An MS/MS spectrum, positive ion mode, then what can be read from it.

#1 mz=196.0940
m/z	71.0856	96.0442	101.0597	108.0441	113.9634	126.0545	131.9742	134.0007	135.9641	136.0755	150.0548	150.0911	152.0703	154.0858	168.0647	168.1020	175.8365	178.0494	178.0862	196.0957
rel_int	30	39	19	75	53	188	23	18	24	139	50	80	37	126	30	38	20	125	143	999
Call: Composition C10H14NO3+; not identified further. (p = 0.91). Retention time: 8.6 min.
Assigned peaks: 196.0957 = precursor | 178.0862 = C10H12NO2+ loss of H2O | 168.1020 = C9H14NO2+ loss of CO | 168.0647 = C8H10NO3+ loss of C2H4 | 154.0858 = C8H12NO2+ loss of C2H2O | 152.0703 = C8H10NO2+ loss of C2H4O | 150.0911 = C9H12NO+ loss of CH2O2 | 150.0548 = C8H8NO2+ loss of C2H6O | 136.0755 = C8H10NO+ loss of C2H4O2 | 126.0545 = C6H8NO2+ loss of C4H6O | 108.0441 = C6H6NO+ loss of C4H8O2 | 101.0597 = C5H9O2+ loss of C5H5NO | 96.0442 = C5H6NO+ | 71.0856 = C5H11+

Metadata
Organism: Homo sapiens
Preparation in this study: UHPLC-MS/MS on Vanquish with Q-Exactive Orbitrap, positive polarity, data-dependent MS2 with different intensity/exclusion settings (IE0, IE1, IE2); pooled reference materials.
Run details: treatment: omnivore diet; extract: wet; method: LC-MS/MS positive, data-dependent MS2 setting IE2; material: stool
Title: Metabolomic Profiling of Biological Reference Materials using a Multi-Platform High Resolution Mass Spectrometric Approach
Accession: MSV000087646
